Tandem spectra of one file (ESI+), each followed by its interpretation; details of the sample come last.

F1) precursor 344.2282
89.0653|58
105.0334|357 <C7H5O+>
106.0370|68
113.0771|68
125.0956|71 <C8H13O+>
133.0863|393 <C6H13O3+>
163.0746|999 <C10H11O2+>
164.0786|215
177.1138|304
181.0486|81
197.1337|58
205.1158|66
215.1041|113
215.1333|60
219.1177|58
226.0737|52
229.1151|66
229.1603|55
248.1384|52
251.0313|55
261.0107|66
264.8957|58
283.1768|58 <C12H27O7+ loss of C2H7NO>
287.1013|58
307.1894|60
327.2002|850 <C14H31O8+ loss of NH3>
328.2041|194
329.2073|73
Which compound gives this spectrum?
Ion formula C14H34NO8+; adduct and structure open. Confidence 1.00. Retention 2.3 min.

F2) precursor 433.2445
96.9364|78
124.0880|78
125.0978|78
143.1089|68
156.9750|74
209.1161|65 <C12H17O3+>
215.0255|65
227.1283|999 <C12H19O4+>
227.1674|81
228.1358|116
241.1292|71 <C9H21O7+>
243.1309|81
245.1372|517 <C12H21O5+>
253.1464|74
267.1690|74
277.1829|71
296.0915|74
351.0479|71
355.1688|68
365.1451|81
381.2221|68
397.2217|530 <C21H33O7+ loss of 2 H2O>
398.2224|87
409.0736|81
415.2316|931 <C21H35O8+ loss of H2O>
416.2388|346
416.2848|74
431.2332|103
Identity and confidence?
Best ion formula, uncertain: C21H37O9+. Retention 4.3 min.

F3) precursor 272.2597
100.0763|75 <C5H10NO+>
108.0846|69
111.0837|72
125.0600|78
135.1316|62
149.0611|62
158.9892|78
161.1298|69
168.9814|62
175.1466|82
177.0833|62
177.1548|82
184.1722|101
197.1505|65
211.0988|65
211.2115|69
212.1024|82
213.0300|62
215.0400|62
224.2351|150 <C15H30N+ loss of CH4O2>
229.2055|75
236.2372|144 <C16H30N+ loss of 2 H2O>
237.1414|65
254.2475|999 <C16H32NO+ loss of H2O>
255.2430|166
256.2592|82
261.1424|85
272.2587|483 <precursor>
Annotation?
Ion formula C16H34NO2+; adduct and structure open. Confidence 0.90. Retention 4.8 min.

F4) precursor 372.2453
149.0586|30
150.0653|24
157.0821|27
190.9493|24
194.0915|29
219.0470|24
220.1106|24 <C16H14N+>
235.1215|56 <C16H15N2+>
237.1337|26
239.0865|30
268.1090|35
273.1394|24 <C19H17N2+ loss of C6H13N>
281.0893|30
284.1420|36 <C21H18N+ loss of C4H12N2>
294.1309|26
295.9922|27
311.1537|42
312.1595|25
326.1588|42
328.1949|61
340.1798|125
341.1808|53
354.3037|41
356.2128|395 <C24H26N3+ loss of CH4>
357.2160|197
358.2183|35
370.2948|57
372.2437|999 <precursor>
Which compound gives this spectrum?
Ion formula C25H30N3+; adduct and structure open. Confidence 0.95. Retention 5.1 min.

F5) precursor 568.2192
105.0336|244 <C7H5O+>
106.0370|35
123.0382|16
137.0963|17
148.9883|17
149.0600|999 <C9H9O2+>
150.0627|116
151.0623|19
152.0741|15
159.1196|15
163.0739|15
191.1472|15
193.0857|520 <C11H13O3+>
194.0880|95
195.0947|18
230.8398|15
237.1108|15
261.1135|15
305.2306|16
339.2612|17
341.1021|587 <C19H17O6+>
342.1046|168
343.1025|32
385.1297|29
386.1491|20
551.1870|31
565.3452|16
568.2178|32 <precursor>
Annotation?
Likely formula C30H30O10 ([M+NH4]+, ion C30H34NO10+). Confidence 0.96. Retention 6.0 min.
Possible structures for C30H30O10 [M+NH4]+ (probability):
- O=C(OCCOCCOC(=O)c1ccccc1C(=O)OCCOCCOC(=O)c1ccccc1)c1ccccc1 (in silico): 15%
- O=C(OCCOCCOC(=O)c1ccc(C(=O)OCCOCCOC(=O)c2ccccc2)cc1)c1ccccc1 (in silico): 6%
- other: 79%

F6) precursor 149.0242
93.0329|54 <C6H5O+ loss of C2O2>
105.0337|232 <C7H5O+ loss of CO2>
119.0897|78
121.0277|265 <C7H5O2+ loss of CO>
130.0108|59
133.9693|51
149.0235|999 <precursor>
Which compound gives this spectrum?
Ion formula C8H5O3+; adduct and structure open. Confidence 1.00. Retention 6.3 min.

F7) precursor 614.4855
111.1194|21
133.0856|63 <C6H13O3+>
145.0192|24
177.1142|72
181.1947|22 <C13H25+>
189.0410|18
221.1411|41
222.1385|18
227.2381|19 <C15H31O+>
233.0667|23
251.0803|21
265.1661|49
271.2615|36 <C17H35O2+>
283.1811|21
309.1912|33 <C14H29O7+>
313.2045|23
315.2889|51 <C19H39O3+>
337.1027|27
353.2176|21
401.2615|18
415.2567|69
499.3644|18
533.3429|19
534.3459|21
553.4368|20
597.4558|397 <C31H65O10+ loss of NH3>
598.4587|154
614.4830|999 <precursor>
Which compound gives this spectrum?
Likely formula C31H64O10 ([M+NH4]+, ion C31H68NO10+). Confidence 0.92. Retention 6.6 min.
Possible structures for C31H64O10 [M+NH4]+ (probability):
- CCCCCCCCCCCCCOCCOCCOCCOCCOCCOCCOCCOCCOCCO: 30%
- CC(C)CCCCCCCCCCOCCOCCOCCOCCOCCOCCOCCOCCOCCO: 7%
- CCCCCCCCCCC(C)COCCOCCOCCOCCOCCOCCOCCOCCOCCO: 6%
- other: 57%

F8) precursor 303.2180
89.0223|19
99.0069|15
113.0580|20
115.8402|21
117.0175|34
140.9007|19
145.0861|999 <C7H13O3+>
146.0902|126
147.0948|15
159.1021|16
159.1409|19
160.1420|16
164.0759|17
173.0750|27
191.0902|27
192.0940|17
201.1484|155 <C11H21O3+>
202.1472|18
219.1571|35
229.1513|18
277.1432|20
293.1872|18
303.2158|35 <precursor>
What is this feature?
Likely formula C16H30O5 ([M+H]+, ion C16H31O5+). Confidence 0.95. Retention 6.7 min.
Possible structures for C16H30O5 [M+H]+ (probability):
- dibutyl 2-butoxybutanedioate, CCCCOC(=O)CC(OCCCC)C(=O)OCCCC: 31%
- bis(2-methylpropyl) 2-(2-methylpropoxy)butanedioate, CC(C)COC(=O)CC(OCC(C)C)C(=O)OCC(C)C: 8%
- other: 61%

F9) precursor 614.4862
133.0864|68 <C6H13O3+>
177.1120|51 <C8H17O4+>
178.1145|19
183.2101|13
219.1284|10
221.1382|40 <C10H21O5+>
227.2365|8
265.1611|11
267.1755|9
271.2647|18 <C17H35O2+>
283.1725|9
309.1900|13
311.2401|8
315.2898|52 <C19H39O3+>
325.1960|34
326.2031|11
353.2179|12
354.2228|9
359.3212|8
361.2120|7
371.2259|12
415.2515|83 <C18H39O10+>
416.2531|31
509.4009|8
597.4575|340 <C31H65O10+ loss of NH3>
598.4598|143
599.4634|21
614.4833|999 <precursor>
What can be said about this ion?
Likely formula C31H64O10 ([M+NH4]+, ion C31H68NO10+). Class: Organooxygen compounds. Confidence 0.96. Retention 6.7 min.
Possible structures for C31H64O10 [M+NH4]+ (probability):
- CCCCCCCCCCCCCOCCOCCOCCOCCOCCOCCOCCOCCOCCO: 30%
- CC(C)CCCCCCCCCCOCCOCCOCCOCCOCCOCCOCCOCCOCCO: 7%
- CCCCCCCCCCC(C)COCCOCCOCCOCCOCCOCCOCCOCCOCCO: 6%
- other: 57%

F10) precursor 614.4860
133.0854|59 <C6H13O3+>
141.1675|10
177.1126|57 <C8H17O4+>
183.2116|35 <C13H27+>
221.1377|40 <C10H21O5+>
222.1380|10
227.2340|10
239.1480|11
265.1635|21 <C12H25O6+>
266.1655|13
271.2636|23 <C17H35O2+>
272.2668|12
309.1908|23 <C14H29O7+>
315.2890|32 <C19H39O3+>
325.1956|21
327.1974|23
371.2260|23 <C16H35O9+>
397.2465|16
415.2523|130 <C18H39O10+>
416.2579|50
417.2588|10
491.3942|13
509.4029|21 <C27H57O8+>
553.4320|11
597.4561|394 <C31H65O10+ loss of NH3>
598.4606|132
599.4631|43
614.4843|999 <precursor>
Which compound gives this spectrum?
Likely formula C31H64O10 ([M+NH4]+, ion C31H68NO10+). Class: Organooxygen compounds. Confidence 0.96. Retention 6.7 min.
Possible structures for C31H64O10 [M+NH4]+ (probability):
- CCCCCCCCCCCCCOCCOCCOCCOCCOCCOCCOCCOCCOCCO: 30%
- CC(C)CCCCCCCCCCOCCOCCOCCOCCOCCOCCOCCOCCOCCO: 7%
- CCCCCCCCCCC(C)COCCOCCOCCOCCOCCOCCOCCOCCOCCO: 6%
- other: 57%

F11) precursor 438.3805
93.0704|20
133.0853|211
155.0973|20
171.0137|19
177.1122|94
183.2097|69 <C13H27+>
195.1216|34
221.1406|70
227.0701|19
227.2319|38
239.1484|999 <C10H23O6+>
240.1530|128
241.1520|44
271.2651|38
296.1837|20
315.2874|24
318.7149|23
322.2137|18
340.7238|23
351.2078|23
377.3398|27
402.3214|20
417.2443|23
419.3309|18
421.3516|674 <C23H49O6+ loss of NH3>
422.3551|210
423.3514|34
438.3808|65 <precursor>
Which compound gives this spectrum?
Likely formula C23H48O6 ([M+NH4]+, ion C23H52NO6+). Confidence 0.92. Retention 6.8 min.
Possible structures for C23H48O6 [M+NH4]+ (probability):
- 2-[2-[2-[2-(2-tridecoxyethoxy)ethoxy]ethoxy]ethoxy]ethanol, CCCCCCCCCCCCCOCCOCCOCCOCCOCCO: 37%
- CCCCCCCCCCC(C)COCCOCCOCCOCCOCCO (in silico): 3%
- other: 60%

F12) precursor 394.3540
107.0706|56 <C4H11O3+>
111.1151|23
113.1312|32
117.0975|23
125.1323|20
126.0402|21
127.1494|17
133.0860|166
145.1018|19
146.0974|23
151.0958|41 <C6H15O4+>
152.1034|17
167.0356|19
177.1133|91
178.9880|18
183.1778|16
183.2138|29
184.2194|28
195.1230|999 <C8H19O5+>
196.1257|210
197.1307|45
320.1257|16
327.1937|19
377.3253|712 <C21H45O5+ loss of NH3>
378.3300|132
379.3301|37
384.3572|18
392.3144|39
Identity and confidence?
Likely formula C21H44O5 ([M+NH4]+, ion C21H48NO5+). Class: Organooxygen compounds. Confidence 0.90. Retention 6.8 min.
Possible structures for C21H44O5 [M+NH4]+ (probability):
- 2-[2-[2-(2-tridecoxyethoxy)ethoxy]ethoxy]ethanol, CCCCCCCCCCCCCOCCOCCOCCOCCO: 25%
- 2-[2-[2-[2-(11-methyldodecoxy)ethoxy]ethoxy]ethoxy]ethanol, CC(C)CCCCCCCCCCOCCOCCOCCOCCO: 3%
- other: 72%

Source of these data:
Species: Homo sapiens
MS platform: maXis
This injection: material: skin swab
Study: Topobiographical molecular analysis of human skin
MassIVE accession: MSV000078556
